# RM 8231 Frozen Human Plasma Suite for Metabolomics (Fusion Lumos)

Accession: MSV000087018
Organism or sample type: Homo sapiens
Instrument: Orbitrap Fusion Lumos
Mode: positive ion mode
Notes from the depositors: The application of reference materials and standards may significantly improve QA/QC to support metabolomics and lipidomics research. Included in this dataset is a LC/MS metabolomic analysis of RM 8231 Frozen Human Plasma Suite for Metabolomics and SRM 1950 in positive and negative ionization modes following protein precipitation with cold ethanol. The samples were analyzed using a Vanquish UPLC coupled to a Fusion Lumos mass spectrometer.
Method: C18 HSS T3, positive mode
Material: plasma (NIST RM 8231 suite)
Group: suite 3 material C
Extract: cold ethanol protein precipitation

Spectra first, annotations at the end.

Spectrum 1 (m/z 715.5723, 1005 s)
strong [above 10% of base peak]: 86.0957 [C5H12N+] 184.0726 [C5H15NO4P+] 185.0758 186.0771
weak [below 10%]: 60.0804 [C3H10N+] 87.0989 124.9991 [C2H6O4P+]
Spectrum 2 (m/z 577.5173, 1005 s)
strong [above 10% of base peak]: 55.0537 [C4H7+] 57.0693 [C4H9+] 67.0536 [C5H7+] 69.0692 [C5H9+] 71.0848 [C5H11+] 81.0691 [C6H9+] 83.0847 [C6H11+] 85.1003 [C6H13+] 95.0846 [C7H11+] 97.1003 [C7H13+] 109.1002 [C8H13+] 121.1001 [C9H13+] 123.1159 [C9H15+] 577.5164 [C37H69O4+ (precursor)]
Spectrum 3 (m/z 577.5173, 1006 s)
strong [above 10% of base peak]: 55.0537 [C4H7+] 57.0693 [C4H9+] 67.0535 [C5H7+] 69.0691 [C5H9+] 71.0848 [C5H11+] 81.0690 [C6H9+] 83.0846 [C6H11+] 85.1002 [C6H13+] 95.0845 [C7H11+] 97.1002 [C7H13+] 109.1001 [C8H13+] 121.1000 [C9H13+] 123.1156 [C9H15+] 135.1155 [C10H15+]
Spectrum 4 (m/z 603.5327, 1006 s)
strong [above 10% of base peak]: 55.0537 [C4H7+] 57.0694 [C4H9+] 67.0536 [C5H7+] 69.0692 [C5H9+] 81.0691 [C6H9+] 83.0847 [C6H11+] 93.0690 [C7H9+] 95.0847 [C7H11+] 97.1003 [C7H13+] 109.1002 [C8H13+] 121.1002 [C9H13+] 135.1158 [C10H15+] 265.2513 [C18H33O+] 603.5326 [C39H71O4+ (precursor)]
Spectrum 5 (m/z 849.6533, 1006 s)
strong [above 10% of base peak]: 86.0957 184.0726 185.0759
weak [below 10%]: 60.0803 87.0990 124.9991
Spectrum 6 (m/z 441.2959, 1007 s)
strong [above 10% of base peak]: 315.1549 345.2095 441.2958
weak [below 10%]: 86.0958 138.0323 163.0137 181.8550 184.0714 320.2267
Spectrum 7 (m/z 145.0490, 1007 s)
strong [above 10% of base peak]: 53.0382 [C4H5+] 55.0175 [C3H3O+] 56.9643 57.0331 [C3H5O+] 71.0486 [C4H7O+] 81.0328 [C5H5O+] 84.9590 85.0277 [C4H5O2+] 91.0535 99.0433 [C5H7O2+] 105.0691 115.0534 117.0690 130.0768
Spectrum 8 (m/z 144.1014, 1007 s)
strong [above 10% of base peak]: 55.0538 [C4H7+] 56.0490 [C3H6N+] 68.0489 [C4H6N+] 69.0693 [C5H9+] 70.0645 [C4H8N+] 84.0437 [C4H6NO+] 86.0592 [C4H8NO+] 86.0956 [C5H12N+] 88.0385 [C3H6NO2+] 98.0592 [C5H8NO+] 98.0956 [C6H12N+] 115.0533 116.1061 [C6H14NO+] 129.9947
Spectrum 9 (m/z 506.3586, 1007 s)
strong [above 10% of base peak]: 86.0960 [C5H12N+] 124.9992 [C2H6O4P+] 163.0149 [C5H8O4P+] 184.0727 [C5H15NO4P+] 447.2854 [C23H44O6P+] 506.3587 [C26H53NO6P+ (precursor)]
weak [below 10%]: 57.0696 [C4H9+] 71.0726 71.0851 [C5H11+] 81.0695 85.1008 [C6H13+] 95.0850 [C7H11+] 109.1009 181.0253 [C5H10O5P+]
Spectrum 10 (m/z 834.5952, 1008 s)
strong [above 10% of base peak]: 86.0957 [C5H12N+] 146.9809 184.0726 [C5H15NO4P+]
weak [below 10%]: 57.0694 60.0803 71.0724 81.0693 87.0991 124.9991 [C2H6O4P+] 147.9845 631.5581 653.5334 653.6053 [C41H81O5+] 777.5851
Spectrum 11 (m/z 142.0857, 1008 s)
strong [above 10% of base peak]: 55.0538 [C4H7+] 56.0490 [C3H6N+] 70.0646 [C4H8N+] 84.0801 [C5H10N+] 96.0800 [C6H10N+] 114.0905 [C6H12NO+] 142.0855 [C7H12NO2+ (precursor)]
weak [below 10%]: 68.0490 [C4H6N+] 71.0487 [C4H7O+] 82.0644 [C5H8N+] 86.0595 [C4H8NO+] 96.0435 [C5H6NO+] 115.0539 116.0570
Spectrum 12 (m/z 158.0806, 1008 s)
strong [above 10% of base peak]: 55.0538 [C4H7+] 56.0491 [C3H6N+] 68.0490 [C4H6N+] 70.0646 [C4H8N+] 81.0328 [C5H5O+] 84.0437 [C4H6NO+] 84.0801 [C5H10N+] 86.0592 [C4H8NO+] 98.0593 [C5H8NO+] 100.0750 [C5H10NO+] 102.0543 [C4H8NO2+] 112.0749 [C6H10NO+] 144.0105 158.0802 [C7H12NO3+ (precursor)]
Spectrum 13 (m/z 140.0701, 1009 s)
strong [above 10% of base peak]: 53.0382 [C4H5+] 67.0537 [C5H7+] 68.0489 [C4H6N+] 69.0441 80.0488 [C5H6N+] 94.0644 [C6H8N+] 108.0436 [C6H6NO+] 112.0748 [C6H10NO+] 122.0592 [C7H8NO+] 138.0541 140.0697 [C7H10NO2+ (precursor)]
weak [below 10%]: 70.0646 [C4H8N+] 82.0644 [C5H8N+] 126.0545 [C6H8NO2+]
Spectrum 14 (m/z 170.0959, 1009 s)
strong [above 10% of base peak]: 92.0487 [C6H6N+] 93.0565 [C6H7N+•] 170.0954 [C12H12N+ (precursor)]
weak [below 10%]: 55.0539 [C4H7+] 70.0644 [C4H8N+] 82.0644 [C5H8N+] 96.0436 96.0800 98.0598 110.0591 124.0748 142.0855 152.0701 153.0690 [C12H9+]
Spectrum 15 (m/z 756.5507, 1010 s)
strong [above 10% of base peak]: 86.0957 [C5H12N+] 184.0726 [C5H15NO4P+] 185.0759 186.0770
weak [below 10%]: 60.0802 87.0991 124.9990 [C2H6O4P+]
Spectrum 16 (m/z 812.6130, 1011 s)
strong [above 10% of base peak]: 86.0957 [C5H12N+] 184.0726 [C5H15NO4P+] 185.0759
weak [below 10%]: 60.0803 87.0991 124.9991 [C2H6O4P+] 186.0772
Spectrum 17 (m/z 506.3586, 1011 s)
strong [above 10% of base peak]: 57.0693 [C4H9+] 86.0956 [C5H12N+] 87.0989 124.9988 [C2H6O4P+] 163.0143 [C5H8O4P+] 184.0721 [C5H15NO4P+] 448.2879
weak [below 10%]: 71.0724 71.0848 [C5H11+] 81.0691 [C6H9+] 95.0850 [C7H11+] 164.0177 181.0252 [C5H10O5P+] 345.2077
Spectrum 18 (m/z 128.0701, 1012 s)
strong [above 10% of base peak]: 70.0646 [C4H8N+] 100.0749 [C5H10NO+] 128.0700 [C6H10NO2+ (precursor)]
weak [below 10%]: 55.0412 55.0538 [C4H7+] 57.0443 68.0489 82.0644 [C5H8N+] 83.0723
Spectrum 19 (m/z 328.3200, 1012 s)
strong [above 10% of base peak]: 57.0695 [C4H9+] 72.0802 [C4H10N+] 90.0907 [C4H12NO+] 283.2624 328.3189 [C20H42NO2+ (precursor)]
weak [below 10%]: 69.0693 71.0850 [C5H11+] 81.0691 297.0467
Spectrum 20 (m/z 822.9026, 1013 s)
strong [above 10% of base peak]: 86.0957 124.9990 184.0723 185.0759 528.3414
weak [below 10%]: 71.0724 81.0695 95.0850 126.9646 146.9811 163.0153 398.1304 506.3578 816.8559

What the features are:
1 (715.5723): Lipid: SM 35:2;O2 (C40H79N2O6P, [M+H]+).
2 (577.5173): Ion formula C37H69O4+; adduct and structure open.
3 (577.5173): Ion formula C37H69O4+; adduct and structure open. Likely class: Glycerolipids.
4 (603.5327): Ion formula C39H71O4+; adduct and structure open. Likely class: Glycerolipids.
5 (849.6533): Unassigned.
6 (441.2959): No annotation.
7 (145.0490): Ion formula C6H9O4+; adduct and structure open. May be an in-source fragment. Confidence 1.00.
8 (144.1014): Ion formula C7H14NO2+; adduct and structure open. Confidence 0.99.
9 (506.3586): Ion formula C26H53NO6P+; adduct and structure open. Confidence 1.00.
10 (834.5952): [M+H]+ of PC 40:6, C48H84NO8P. Confidence 0.96.
11 (142.0857): Ion formula C7H12NO2+; adduct and structure open. Confidence 1.00.
12 (158.0806): Ion formula C7H12NO3+; adduct and structure open. Confidence 0.99.
13 (140.0701): Ion formula C7H10NO2+; adduct and structure open. Confidence 1.00.
14 (170.0959): Ion formula C12H12N+; adduct and structure open. Likely class: Benzene and substituted derivatives. Confidence 1.00.
15 (756.5507): Fragments are those of a phosphatidylcholine. Mass fits PC 34:3, C42H78NO8P, as [M+H]+.
16 (812.6130): [M+H]+ of PC 38:3, C46H86NO8P (rule-based lipid annotation).
17 (506.3586): Ion formula C26H53NO6P+; adduct and structure open. Confidence 0.97.
18 (128.0701): Ion formula C6H10NO2+; adduct and structure open. Confidence 0.99.
19 (328.3200): Ion C20H42NO2+, likely [M+H]+ of C20H41NO2; structure open.
Structure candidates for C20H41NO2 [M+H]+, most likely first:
0.16 2-(dimethylamino)ethyl hexadecanoate, CCCCCCCCCCCCCCCC(=O)OCCN(C)C
0.09 1-(dimethylamino)ethyl hexadecanoate, CCCCCCCCCCCCCCCC(=O)OC(C)N(C)C
0.75 none of these
20 (822.9026): Not annotated.
